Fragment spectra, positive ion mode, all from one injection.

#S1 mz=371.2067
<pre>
121.1011, 158 (C9H13+)
131.0487, 191 (C9H7O+)
133.1017, 136 (C10H13+)
137.0598, 999 (C8H9O2+)
137.0967, 430 (C9H13O+)
149.0963, 159 (C10H13O+)
149.1315, 216
151.0399, 698 (C8H7O3+)
151.1118, 215 (C10H15O+)
165.1275, 880 (C11H17O+)
166.1316, 141
191.1430, 351 (C13H19O+ (C6H12O6 lost))
209.1530, 845 (C13H21O2+ (C6H10O5 lost))
210.1567, 137
</pre>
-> Ion C19H31O7+, likely [M+H]+ of C19H30O7; structure open. Confidence 0.92. Observed at 205 s.

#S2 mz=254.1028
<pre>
108.0443, 51 (C6H6NO+ (C6H10O4 lost))
110.0598, 63 (C6H8NO+ (C6H8O4 lost))
124.0404, 54 (C6H6NO2+ (C6H10O3 lost))
136.0399, 215 (C7H6NO2+ (C5H10O3 lost))
152.0345, 105 (C7H6NO3+ (C5H10O2 lost))
153.0425, 534 (C7H7NO3+•)
154.0493, 169 (C7H8NO3+ (C5H8O2 lost))
162.0887, 43
164.0354, 127 (C8H6NO3+ (C4H10O2 lost))
164.1045, 61
190.0851, 109
193.0756, 57
208.0969, 999 (C11H14NO3+ (CH2O2 lost))
209.1021, 91
</pre>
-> Ion C12H16NO5+, likely [M+H]+ of C12H15NO5; structure open. Confidence 1.00. Observed at 212 s.

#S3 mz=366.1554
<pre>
110.0716, 66
119.0486, 105 (C8H7O+)
120.0805, 77 (C8H10N+)
147.0439, 999 (C9H7O2+)
148.0483, 48
161.0979, 42
202.1069, 119 (C9H16NO4+ (C9H8O3 lost))
237.0307, 40
</pre>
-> Ion C18H24NO7+, likely [M+H]+ of C18H23NO7; structure open. Likely class: Cinnamic acids and derivatives. Confidence 0.96. Observed at 213 s.
Ranked candidates for C18H23NO7 [M+H]+: CC(C)(COC(=O)C=Cc1ccc(O)cc1)C(O)C(=O)NCCC(=O)O (in silico): 13% | other: 87%

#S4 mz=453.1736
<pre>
123.0430, 36
203.0540, 271
222.1130, 83
229.1217, 53 (C15H17O2+)
263.1012, 39
273.1102, 58 (C14H18NaO4+ (C6H12O6 lost))
281.1058, 77
283.0822, 37 (C13H15O7+ (C7H15NaO3 lost))
291.1214, 526 (C14H20NaO5+ (C6H10O5 lost))
292.1245, 101
304.0564, 53
325.0940, 87
349.0980, 49
453.1729, 999 (C20H30NaO10+ (precursor))
</pre>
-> Ion C20H30NaO10+, likely [M+Na]+ of C20H30O10; structure open. Confidence 0.95. Observed at 214 s.

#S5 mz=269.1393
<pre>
91.0555, 132
93.0713, 100
105.0704, 182 (C8H9+ (C6H12O5 lost))
107.0488, 114 (C7H7O+ (C7H14O4 lost))
107.0851, 148 (C8H11+ (C6H10O5 lost))
121.0652, 95 (C8H9O+ (C6H12O4 lost))
131.0842, 106
145.1017, 415 (C11H13+ (C3H8O5 lost))
149.0131, 109
159.1176, 114 (C12H15+ (C2H6O5 lost))
163.1118, 999 (C11H15O+ (C3H6O4 lost))
164.1153, 95
173.0958, 182 (C12H13O+ (C2H8O4 lost))
187.1112, 154 (C13H15O+ (CH6O4 lost))
</pre>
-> Ion C14H21O5+, likely [M+H]+ of C14H20O5; structure open. Confidence 0.97. Observed at 215 s.

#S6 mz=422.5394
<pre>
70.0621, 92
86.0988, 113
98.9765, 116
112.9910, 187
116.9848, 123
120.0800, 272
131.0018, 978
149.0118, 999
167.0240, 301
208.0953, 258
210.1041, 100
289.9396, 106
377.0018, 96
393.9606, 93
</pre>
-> Unknown. Observed at 222 s.

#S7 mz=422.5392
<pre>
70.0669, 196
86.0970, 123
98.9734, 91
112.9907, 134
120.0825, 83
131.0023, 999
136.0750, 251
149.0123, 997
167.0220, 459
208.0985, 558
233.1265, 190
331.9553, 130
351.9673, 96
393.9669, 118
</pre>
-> Unknown. Observed at 227 s.

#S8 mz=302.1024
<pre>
103.0546, 348 (C8H7+ (C8H9NO5 lost))
107.0489, 109 (C7H7O+ (C9H9NO4 lost))
119.0736, 72
124.0395, 108 (C6H6NO2+ (C10H10O3 lost))
131.0495, 102 (C9H7O+ (C7H9NO4 lost))
134.0592, 66 (C8H8NO+ (C8H8O4 lost))
152.0349, 136 (C7H6NO3+ (C9H10O2 lost))
153.0416, 221 (C7H7NO3+•)
160.0384, 91
164.0341, 204 (C8H6NO3+ (C8H10O2 lost))
212.1060, 67
238.0863, 115 (C15H12NO2+ (CH2O2 + H2O lost))
256.0971, 999 (C15H14NO3+ (CH2O2 lost))
257.0999, 181
</pre>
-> Ion C16H16NO5+, likely [M+H]+ of C16H15NO5; structure open. Likely class: Carboxylic acids and derivatives. Confidence 0.98. Observed at 243 s.
Ranked candidates for C16H15NO5 [M+H]+: O=C(O)c1ccc(O)c(NC(Cc2ccccc2)C(=O)O)c1: 14% | other: 86%

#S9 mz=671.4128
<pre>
70.0656, 40 (C4H8N+)
169.1336, 249 (C9H17N2O+)
170.1374, 32
185.1658, 85 (C10H21N2O+)
197.1292, 203 (C10H17N2O2+)
213.1599, 170 (C11H21N2O2+)
263.1387, 999 (C14H19N2O3+)
264.1418, 176
310.2138, 298 (C16H28N3O3+)
311.2157, 56
381.2865, 41
409.2816, 87 (C21H37N4O4+)
459.2605, 134 (C24H35N4O5+)
460.2622, 26
</pre>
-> Ion C35H55N6O7+, likely [M+H]+ of C35H54N6O7; structure open. Confidence 0.99. Observed at 243 s.

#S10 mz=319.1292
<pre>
130.0654, 177 (C9H8N+ (C7H11NO5 lost))
132.0806, 208 (C9H10N+ (C7H9NO5 lost))
158.0833, 72
159.0921, 999 (C10H11N2+ (C6H8O5 lost))
160.0771, 73
160.0948, 86
170.0605, 199 (C11H8NO+ (C5H11NO4 lost))
184.0762, 110 (C12H10NO+ (C4H9NO4 lost))
185.0711, 454 (C11H9N2O+ (C5H10O4 lost))
200.0706, 82 (C12H10NO2+ (C4H9NO3 lost))
201.1025, 106 (C12H13N2O+ (C4H6O4 lost))
216.1022, 100 (C13H14NO2+ (C3H5NO3 lost))
227.0822, 311 (C13H11N2O2+ (C3H8O3 lost))
245.0930, 215 (C13H13N2O3+ (C3H6O2 lost))
</pre>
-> Ion C16H19N2O5+, likely [M+H]+ of C16H18N2O5; structure open. Likely class: Carboxylic acids and derivatives. Confidence 0.99. Observed at 249 s.
Ranked candidates for C16H18N2O5 [M+H]+: CCOC(=O)C(Cc1c[nH]c2ccccc12)NC(=O)CC(=O)O (in silico): 19% | other: 81%

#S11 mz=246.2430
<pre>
88.0764, 130
102.0921, 67
106.0865, 128
149.0136, 58
155.0307, 23
167.0238, 23
193.0048, 33
202.2169, 68 (C12H28NO+ (C2H4O lost))
228.2318, 165 (C14H30NO+ (H2O lost))
229.2343, 31
246.2439, 999 (C14H32NO2+ (precursor))
</pre>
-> Composition C14H32NO2+; not identified further. Confidence 1.00. Observed at 272 s.

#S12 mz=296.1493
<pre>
98.9764, 29
133.0641, 77 (C9H9O+ (C6H13NO4 lost))
136.0755, 29
149.0119, 50
153.0418, 93
154.0480, 123
164.0352, 42 (C8H6NO3+ (C7H16O2 lost))
166.0503, 760 (C8H8NO3+ (C7H14O2 lost))
167.0207, 24
167.0553, 75
170.0182, 24
180.0659, 233 (C9H10NO3+ (C6H12O2 lost))
222.1133, 999 (C12H16NO3+ (C3H6O2 lost))
223.1145, 83
</pre>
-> Ion C15H22NO5+, likely [M+H]+ of C15H21NO5; structure open. Likely class: Carboxylic acids and derivatives. Confidence 0.96. Observed at 296 s.

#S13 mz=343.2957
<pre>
95.0825, 29
131.0018, 26
149.0113, 66
167.0201, 37
183.1742, 110 (C12H23O+ (C7H16N2O2 lost))
184.9926, 26
189.0096, 28
240.2322, 999 (C15H30NO+ (C4H9NO2 lost))
241.2344, 121
249.0286, 72
</pre>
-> Composition C19H39N2O3+; not identified further. Likely class: Carboxylic acids and derivatives. Confidence 1.00. Observed at 311 s.

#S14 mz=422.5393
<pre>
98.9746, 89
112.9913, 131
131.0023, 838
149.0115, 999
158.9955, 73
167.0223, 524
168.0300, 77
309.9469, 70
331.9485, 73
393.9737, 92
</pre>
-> Unknown. Observed at 354 s.

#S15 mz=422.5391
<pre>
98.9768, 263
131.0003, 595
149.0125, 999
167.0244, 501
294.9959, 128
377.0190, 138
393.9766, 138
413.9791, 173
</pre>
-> No confident match or formula. Observed at 385 s.

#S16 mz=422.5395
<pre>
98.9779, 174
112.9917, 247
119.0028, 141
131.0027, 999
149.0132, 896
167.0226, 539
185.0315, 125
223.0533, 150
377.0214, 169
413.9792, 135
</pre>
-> No confident match or formula. Observed at 387 s.

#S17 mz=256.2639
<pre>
74.0619, 18
86.0629, 14
88.0760, 110 (C4H10NO+ (C12H24 lost))
97.1018, 17 (C7H13+ (C9H21NO lost))
98.9766, 14
102.0920, 80 (C5H12NO+ (C11H22 lost))
116.1067, 28 (C6H14NO+ (C10H20 lost))
130.1227, 17 (C7H16NO+ (C9H18 lost))
131.0016, 40
149.0132, 36
158.1584, 20
172.1705, 24 (C10H22NO+ (C6H12 lost))
256.2642, 999 (C16H34NO+ (precursor))
</pre>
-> Ion C16H34NO+, likely [M+H]+ of C16H33NO; structure open. Likely class: Fatty Acyls. Confidence 0.96. Observed at 469 s.
Ranked candidates for C16H33NO [M+H]+: Palmitamide, CCCCCCCCCCCCCCCC(N)=O: 30% | N-methylpentadecanamide, CCCCCCCCCCCCCCC(=O)NC: 3% | other: 67%

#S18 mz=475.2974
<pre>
147.1167, 40 (C11H15+)
251.0464, 847 (C12H12O4P+)
252.0534, 121
307.1091, 999 (C16H20O4P+ (C12H24 lost))
308.1148, 140
363.1718, 902 (C20H28O4P+ (C8H16 lost))
364.1747, 228
419.1885, 22
419.2377, 84
420.2407, 44
473.2828, 23
</pre>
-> Ion C28H44O4P+, likely [M+H]+ of C28H43O4P; structure open. Likely class: Organic phosphoric acids and derivatives. Confidence 0.90. Observed at 481 s.
Ranked candidates for C28H43O4P [M+H]+: bis(2,4-ditert-butylphenyl) hydrogen phosphate, CC(C)(C)c1ccc(OP(=O)(O)Oc2ccc(C(C)(C)C)cc2C(C)(C)C)c(C(C)(C)C)c1: 30% | bis(2,6-ditert-butylphenyl) hydrogen phosphate, CC(C)(C)c1cccc(C(C)(C)C)c1OP(=O)(O)Oc1c(C(C)(C)C)cccc1C(C)(C)C: 7% | CC(C)(C)CC(C)(C)c1ccc(OP(=O)(O)Oc2ccc(C(C)(C)CC(C)(C)C)cc2)cc1: 4% | bis(3,5-ditert-butylphenyl) hydrogen phosphate, CC(C)(C)c1cc(OP(=O)(O)Oc2cc(C(C)(C)C)cc(C(C)(C)C)c2)cc(C(C)(C)C)c1: 3% | other: 56%

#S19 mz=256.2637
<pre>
70.0658, 113 (C4H8N+ (C12H26O lost))
83.0868, 59
84.0817, 215 (C5H10N+ (C11H24O lost))
97.1011, 65 (C7H13+ (C9H21NO lost))
98.0974, 49 (C6H12N+ (C10H22O lost))
196.2054, 24 (C13H26N+ (C3H8O lost))
238.2530, 161 (C16H32N+ (H2O lost))
256.2642, 999 (C16H34NO+ (precursor))
</pre>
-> Ion C16H34NO+, likely [M+H]+ of C16H33NO; structure open. Confidence 0.97. Observed at 526 s.

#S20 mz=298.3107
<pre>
102.0924, 64 (C5H12NO+ (C14H28 lost))
116.1071, 60 (C6H14NO+ (C13H26 lost))
184.8876, 25
256.2636, 371 (C16H34NO+ (C3H6 lost))
257.2665, 67
298.3109, 999 (C19H40NO+ (precursor))
</pre>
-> Ion C19H40NO+, likely [M+H]+ of C19H39NO; structure open. Likely class: Fatty Acyls. Confidence 0.96. Observed at 526 s.

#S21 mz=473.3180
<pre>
147.1181, 16
203.0519, 18
249.0693, 201
250.0720, 25
305.1307, 590 (C17H22O3P+ (C12H24 lost))
306.1328, 114
361.1926, 999 (C21H30O3P+ (C8H16 lost))
362.1958, 190
363.1963, 14
417.2561, 185 (C25H38O3P+ (C4H8 lost))
418.2565, 99
471.3695, 18
473.3205, 48 (C29H46O3P+ (precursor))
</pre>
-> Ion C29H46O3P+, likely [M+H]+ of C29H45O3P; structure open. Likely class: Benzene and substituted derivatives. Confidence 0.94. Observed at 559 s.
Ranked candidates for C29H45O3P [M+H]+: CC(C)(C)c1ccc(OP(C)(=O)Oc2ccc(C(C)(C)C)cc2C(C)(C)C)c(C(C)(C)C)c1: 25% | bis(2,4-ditert-butylphenyl) methyl phosphite, COP(Oc1ccc(C(C)(C)C)cc1C(C)(C)C)Oc1ccc(C(C)(C)C)cc1C(C)(C)C: 14% | Cc1cc(C(C)(C)C)c(OP(O)Oc2ccc(C(C)(C)C)cc2C(C)(C)C)c(C(C)(C)C)c1: 11% | other: 50%

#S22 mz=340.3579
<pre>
88.0762, 148 (C4H10NO+)
93.0711, 15
95.0867, 16
97.1013, 21 (C7H13+)
107.0874, 17
135.1175, 19 (C10H15+)
338.3414, 42
340.3570, 999 (C22H46NO+ (precursor))
</pre>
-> Ion C22H46NO+, likely [M+H]+ of C22H45NO; structure open. Confidence 0.92. Observed at 571 s.
Ranked candidates for C22H45NO [M+H]+: 4-octadecylmorpholine, CCCCCCCCCCCCCCCCCCN1CCOCC1: 9% | Docosanamide, CCCCCCCCCCCCCCCCCCCCCC(N)=O: 5% | other: 86%

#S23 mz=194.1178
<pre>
107.0489, 610 (C7H7O+ (C4H9NO lost))
135.0447, 999 (C8H7O2+ (C3H9N lost))
136.0495, 154
149.9462, 51
166.9853, 116
194.1167, 94 (C11H16NO2+ (precursor))
</pre>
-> Composition C11H16NO2+; not identified further. Confidence 1.00. Observed at 731 s.
Ranked candidates: (4-carboxyphenyl)methyl-trimethylazanium, C[N+](C)(C)Cc1ccc(C(=O)O)cc1 as [M]+: 14% | 2-phenyl-2-(trimethylazaniumyl)acetate, C[N+](C)(C)C(C(=O)[O-])c1ccccc1 as [M+H]+: 3% | C[N+](C)(C)CC(=O)c1ccc(O)cc1 as [M]+ (in silico): 3% | other: 80%

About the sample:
Organism: Malus domestica
Mass spectrometer: maXis
Study design: Metabolic profiling of apple cider and apple skin from four apple varieties (Fuji, Ribston Pippin, Newtown Pippin, Granny ). Samples were extracted with alcohol-water mixtures and analysed by LC-MS/MS. Solvent blanks and standard mixes serve as controls.
Material: apple cider
Strain: Ribston Pippin
Tags: apple cider
